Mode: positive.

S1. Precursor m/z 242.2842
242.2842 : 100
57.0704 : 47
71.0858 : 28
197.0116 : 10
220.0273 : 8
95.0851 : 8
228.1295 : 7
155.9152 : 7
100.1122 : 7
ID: Composition C16H36N+; not identified further. Estimated probability 1.00. It comes off at 4.6 min.
Annotated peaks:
  57.0704 = C4H9+
  71.0858 = C5H11+
  100.1122 = C6H14N+
  242.2842 = C16H36N+ precursor

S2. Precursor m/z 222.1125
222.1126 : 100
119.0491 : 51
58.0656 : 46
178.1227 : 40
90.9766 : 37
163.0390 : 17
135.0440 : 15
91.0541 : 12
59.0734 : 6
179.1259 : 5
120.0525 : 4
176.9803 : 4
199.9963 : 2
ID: Composition C12H16NO3+; not identified further. Estimated probability 1.00. It comes off at 0.4 min.
Structure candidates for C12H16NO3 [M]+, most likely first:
  C[N+](C)(C)CC(=O)c1ccc(C(=O)O)cc1 (in silico), p=0.09
  C[N+](C)(C)C(C(=O)O)C(=O)c1ccccc1 (in silico), p=0.07
  other, p=0.84
Annotated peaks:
  58.0656 = C3H8N+
  91.0541 = C7H7+
  119.0491 = C8H7O+
  135.0440 = C8H7O2+
  163.0390 = C9H7O3+
  178.1227 = C11H16NO+
  222.1126 = C12H16NO3+ precursor

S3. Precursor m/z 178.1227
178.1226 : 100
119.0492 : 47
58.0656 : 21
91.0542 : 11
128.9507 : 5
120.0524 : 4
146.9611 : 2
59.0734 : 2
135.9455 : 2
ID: Composition C11H16NO+; not identified further. Likely class: Benzene and substituted derivatives. Estimated probability 1.00. It comes off at 1.1 min.
Structure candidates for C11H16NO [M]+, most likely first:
  (3-formylphenyl)methyl-trimethylazanium, C[N+](C)(C)Cc1cccc(C=O)c1, p=0.18
  (2-formylphenyl)methyl-trimethylazanium, C[N+](C)(C)Cc1ccccc1C=O, p=0.18
  trimethyl(phenacyl)azanium, C[N+](C)(C)CC(=O)c1ccccc1, p=0.16
  (4-formylphenyl)methyl-trimethylazanium, C[N+](C)(C)Cc1ccc(C=O)cc1, p=0.04
  other, p=0.44
Annotated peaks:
  58.0656 = C3H8N+
  91.0542 = C7H7+
  119.0492 = C8H7O+
  178.1226 = C11H16NO+ precursor

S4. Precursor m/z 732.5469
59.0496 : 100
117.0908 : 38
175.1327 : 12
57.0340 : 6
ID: [M+NH4]+ of C36H74O13: PPG (12), CC(O)COC(C)COC(C)COC(C)COC(C)COC(C)COC(C)COC(C)COC(C)COC(C)COC(C)COC(C)CO. Likely class: Organooxygen compounds. Estimated probability 0.95. It comes off at 5.0 min.
Structure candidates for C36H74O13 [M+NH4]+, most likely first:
  PPG (12), CC(O)COC(C)COC(C)COC(C)COC(C)COC(C)COC(C)COC(C)COC(C)COC(C)COC(C)COC(C)CO, p=0.95
  other, p=0.05
Annotated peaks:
  57.0340 = C3H5O+
  59.0496 = C3H7O+
  117.0908 = C6H13O2+
  175.1327 = C9H19O3+

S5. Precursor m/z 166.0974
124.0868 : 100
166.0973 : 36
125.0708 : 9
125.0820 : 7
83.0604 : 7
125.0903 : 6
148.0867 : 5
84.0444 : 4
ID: Composition C8H12N3O+; not identified further. Estimated probability 0.99. It comes off at 5.4 min.
Annotated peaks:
  83.0604 = C4H7N2+
  84.0444 = C4H6NO+
  124.0868 = C6H10N3+
  125.0708 = C6H9N2O+
  148.0867 = C8H10N3+
  166.0973 = C8H12N3O+ precursor

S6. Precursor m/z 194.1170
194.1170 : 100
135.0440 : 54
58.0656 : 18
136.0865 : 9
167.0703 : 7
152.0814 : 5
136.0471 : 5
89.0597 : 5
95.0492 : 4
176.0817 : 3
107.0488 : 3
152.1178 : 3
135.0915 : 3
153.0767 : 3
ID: Composition C11H16NO2+; not identified further. Estimated probability 1.00. It comes off at 5.4 min.
Structure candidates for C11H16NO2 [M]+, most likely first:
  (4-carboxyphenyl)methyl-trimethylazanium, C[N+](C)(C)Cc1ccc(C(=O)O)cc1, p=0.41
  other, p=0.59
Annotated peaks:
  58.0656 = C3H8N+
  95.0492 = C6H7O+
  107.0488 = C7H7O+
  135.0440 = C8H7O2+
  194.1170 = C11H16NO2+ precursor

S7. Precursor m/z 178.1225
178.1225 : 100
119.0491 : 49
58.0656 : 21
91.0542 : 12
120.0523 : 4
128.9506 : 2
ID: Composition C11H16NO+; not identified further. Estimated probability 1.00. It comes off at 1.6 min.
Structure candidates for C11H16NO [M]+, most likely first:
  (3-formylphenyl)methyl-trimethylazanium, C[N+](C)(C)Cc1cccc(C=O)c1, p=0.18
  (2-formylphenyl)methyl-trimethylazanium, C[N+](C)(C)Cc1ccccc1C=O, p=0.18
  trimethyl(phenacyl)azanium, C[N+](C)(C)CC(=O)c1ccccc1, p=0.16
  (4-formylphenyl)methyl-trimethylazanium, C[N+](C)(C)Cc1ccc(C=O)cc1, p=0.04
  other, p=0.44
Annotated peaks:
  58.0656 = C3H8N+
  91.0542 = C7H7+
  119.0491 = C8H7O+
  178.1225 = C11H16NO+ precursor

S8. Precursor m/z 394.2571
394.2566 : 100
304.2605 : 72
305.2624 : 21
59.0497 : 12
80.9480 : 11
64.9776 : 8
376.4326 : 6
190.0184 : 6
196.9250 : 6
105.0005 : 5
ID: Unassigned. It comes off at 5.2 min.

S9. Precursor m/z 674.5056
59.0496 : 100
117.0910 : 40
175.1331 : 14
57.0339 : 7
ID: [M+NH4]+ of C33H68O12: PPG (11), CC(O)COC(C)COC(C)COC(C)COC(C)COC(C)COC(C)COC(C)COC(C)COC(C)COC(C)CO. Estimated probability 0.94. It comes off at 4.8 min.
Structure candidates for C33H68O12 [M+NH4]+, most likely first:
  PPG (11), CC(O)COC(C)COC(C)COC(C)COC(C)COC(C)COC(C)COC(C)COC(C)COC(C)COC(C)CO, p=0.94
  other, p=0.06
Annotated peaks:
  57.0339 = C3H5O+
  59.0496 = C3H7O+
  117.0910 = C6H13O2+
  175.1331 = C9H19O3+

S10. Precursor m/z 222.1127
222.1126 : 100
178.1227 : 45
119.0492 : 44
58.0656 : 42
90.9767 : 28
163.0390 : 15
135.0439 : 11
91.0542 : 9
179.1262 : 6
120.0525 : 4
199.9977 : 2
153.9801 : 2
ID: Composition C12H16NO3+; not identified further. Estimated probability 1.00. It comes off at 0.1 min.
Structure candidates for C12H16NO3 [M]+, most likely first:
  C[N+](C)(C)CC(=O)c1ccc(C(=O)O)cc1 (in silico), p=0.09
  C[N+](C)(C)C(C(=O)O)C(=O)c1ccccc1 (in silico), p=0.07
  other, p=0.84
Annotated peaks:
  58.0656 = C3H8N+
  91.0542 = C7H7+
  119.0492 = C8H7O+
  135.0439 = C8H7O2+
  163.0390 = C9H7O3+
  178.1227 = C11H16NO+
  222.1126 = C12H16NO3+ precursor

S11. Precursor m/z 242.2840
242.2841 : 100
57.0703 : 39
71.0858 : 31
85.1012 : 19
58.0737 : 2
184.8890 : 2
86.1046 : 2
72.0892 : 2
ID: Composition C16H36N+; not identified further. Estimated probability 1.00. It comes off at 5.4 min.
Annotated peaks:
  57.0703 = C4H9+
  71.0858 = C5H11+
  85.1012 = C6H13+
  242.2841 = C16H36N+ precursor

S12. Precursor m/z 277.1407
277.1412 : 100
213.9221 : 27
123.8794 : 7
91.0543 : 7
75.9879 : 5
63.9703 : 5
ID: Not annotated. It comes off at 2.7 min.

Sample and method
Instrument: Q Exactive
This injection: run type: blank
Data set: ONR MouseStudy
Tags: Sleep Disruption
